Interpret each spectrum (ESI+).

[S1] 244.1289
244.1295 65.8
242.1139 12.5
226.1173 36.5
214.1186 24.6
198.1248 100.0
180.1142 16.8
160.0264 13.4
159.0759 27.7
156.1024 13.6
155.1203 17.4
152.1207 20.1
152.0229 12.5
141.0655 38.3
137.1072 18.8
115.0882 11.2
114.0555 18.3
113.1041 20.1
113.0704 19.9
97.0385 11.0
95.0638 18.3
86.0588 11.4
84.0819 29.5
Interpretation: The ion is C10H18N3O4+. Confidence 0.96. Observed at 75 s.
Peak assignments: 84.0819 = C5H10N+ | 113.0704 = C5H9N2O+ | 114.0555 = C5H8NO2+ | 137.1072 = C8H13N2+ | 141.0655 = C6H9N2O2+ | 156.1024 = C8H14NO2+ loss of C2H4N2O2 | 159.0759 = C6H11N2O3+ loss of C4H7NO | 180.1142 = C9H14N3O+ loss of CH2O2 + H2O | 198.1248 = C9H16N3O2+ loss of CH2O2 | 214.1186 = C9H16N3O3+ loss of CH2O | 244.1295 = precursor

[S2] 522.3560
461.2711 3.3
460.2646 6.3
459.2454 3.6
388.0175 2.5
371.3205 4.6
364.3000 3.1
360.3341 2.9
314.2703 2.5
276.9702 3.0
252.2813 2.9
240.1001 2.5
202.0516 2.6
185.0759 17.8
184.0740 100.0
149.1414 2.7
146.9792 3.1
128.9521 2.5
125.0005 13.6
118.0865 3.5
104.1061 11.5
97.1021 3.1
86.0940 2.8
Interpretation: The ion is C26H53NO7P+. Likely class: Glycerophospholipids. Confidence 1.00. Observed at 377 s.
Peak assignments: 125.0005 = C2H6O4P+ | 184.0740 = C5H15NO4P+

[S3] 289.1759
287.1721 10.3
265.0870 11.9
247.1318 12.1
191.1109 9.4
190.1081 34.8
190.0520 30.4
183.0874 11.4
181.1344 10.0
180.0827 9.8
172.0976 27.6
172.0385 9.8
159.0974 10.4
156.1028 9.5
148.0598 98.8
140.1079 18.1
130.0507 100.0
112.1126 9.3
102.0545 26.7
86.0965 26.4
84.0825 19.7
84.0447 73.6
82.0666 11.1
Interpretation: Likely formula C13H24N2O5 ([M+H]+, ion C13H25N2O5+). Confidence 0.94. Observed at 148 s.
Peak assignments: 84.0447 = C4H6NO+ | 86.0965 = C5H12N+ | 102.0545 = C4H8NO2+ | 112.1126 = C7H14N+ | 130.0507 = C5H8NO3+ | 140.1079 = C8H14NO+ | 148.0598 = C5H10NO4+ | 156.1028 = C8H14NO2+ | 172.0976 = C8H14NO3+ | 181.1344 = C10H17N2O+ | 190.1081 = C8H16NO4+ loss of C5H9NO
Possible structures for C13H24N2O5 [M+H]+ (probability): 2-(8-aminooctanoylamino)pentanedioic acid, NCCCCCCCC(=O)NC(CCC(=O)O)C(=O)O 22% | 2-(heptan-2-ylcarbamoylamino)pentanedioic acid, CCCCCC(C)NC(=O)NC(CCC(=O)O)C(=O)O 6% | not listed 72%

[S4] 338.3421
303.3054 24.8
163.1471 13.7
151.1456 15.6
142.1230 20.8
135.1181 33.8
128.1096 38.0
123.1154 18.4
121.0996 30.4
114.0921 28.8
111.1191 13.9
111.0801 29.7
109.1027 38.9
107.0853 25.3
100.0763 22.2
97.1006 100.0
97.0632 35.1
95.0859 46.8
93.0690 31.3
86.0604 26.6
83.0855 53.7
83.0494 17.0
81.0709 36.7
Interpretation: The ion is C22H44NO+. Confidence 0.99. Observed at 380 s.
Peak assignments: 81.0709 = C6H9+ | 83.0494 = C5H7O+ | 83.0855 = C6H11+ | 86.0604 = C4H8NO+ | 95.0859 = C7H11+ | 97.1006 = C7H13+ | 100.0763 = C5H10NO+ | 107.0853 = C8H11+ | 111.0801 = C7H11O+ | 114.0921 = C6H12NO+ | 135.1181 = C10H15+ | 142.1230 = C8H16NO+ | 303.3054 = C22H39+ loss of H2O + NH3

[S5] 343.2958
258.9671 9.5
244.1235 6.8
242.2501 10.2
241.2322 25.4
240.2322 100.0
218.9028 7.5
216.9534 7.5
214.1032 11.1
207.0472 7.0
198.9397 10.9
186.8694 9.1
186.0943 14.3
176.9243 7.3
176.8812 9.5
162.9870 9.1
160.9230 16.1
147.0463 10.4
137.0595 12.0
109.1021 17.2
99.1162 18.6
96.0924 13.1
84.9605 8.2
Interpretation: The ion is C19H39N2O3+. Likely class: Carboxylic acids and derivatives. Confidence 0.97. Observed at 274 s.
Peak assignments: 99.1162 = C7H15+ | 109.1021 = C8H13+ | 137.0595 = C8H9O2+ | 240.2322 = C15H30NO+

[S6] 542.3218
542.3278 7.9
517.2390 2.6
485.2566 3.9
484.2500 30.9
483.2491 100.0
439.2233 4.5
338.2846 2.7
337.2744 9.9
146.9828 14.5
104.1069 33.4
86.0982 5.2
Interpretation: Likely formula C26H50NO7P ([M+Na]+, ion C26H50NNaO7P+). Likely class: Glycerophospholipids. Confidence 0.99. Observed at 363 s.
Peak assignments: 104.1069 = C5H14NO+ | 146.9828 = C2H5NaO4P+ | 337.2744 = C21H37O3+ | 439.2233 = C21H37NaO6P+ | 483.2491 = C23H41NaO7P+ loss of C3H9N | 542.3278 = precursor

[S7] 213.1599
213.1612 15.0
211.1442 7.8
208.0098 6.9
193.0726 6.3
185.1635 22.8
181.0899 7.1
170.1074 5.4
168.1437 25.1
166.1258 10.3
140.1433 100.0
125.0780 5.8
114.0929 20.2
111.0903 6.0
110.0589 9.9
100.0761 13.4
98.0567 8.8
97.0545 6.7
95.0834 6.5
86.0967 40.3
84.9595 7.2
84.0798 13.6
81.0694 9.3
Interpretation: The ion is C11H21N2O2+. Likely class: Carboxylic acids and derivatives. Confidence 0.98. Observed at 173 s.
Peak assignments: 81.0694 = C6H9+ | 86.0967 = C5H12N+ | 100.0761 = C5H10NO+ | 140.1433 = C9H18N+ loss of C2H3NO2 | 213.1612 = precursor

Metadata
Species: Lactobacillus gasseri
Acquired on: maXis
Preparation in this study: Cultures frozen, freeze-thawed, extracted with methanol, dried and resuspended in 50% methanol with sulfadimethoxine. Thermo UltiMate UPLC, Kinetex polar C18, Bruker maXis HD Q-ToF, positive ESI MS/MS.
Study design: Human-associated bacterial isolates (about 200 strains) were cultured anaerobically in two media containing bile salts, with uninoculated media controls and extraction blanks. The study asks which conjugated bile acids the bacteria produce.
Material: bacterial culture
Medium: fecal culture medium with bile salts
Strain: Lactobacillus gasseri EX336960VC16
Method: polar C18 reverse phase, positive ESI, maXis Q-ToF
Time: 72 h anaerobic incubation
Extract: methanol
Dataset: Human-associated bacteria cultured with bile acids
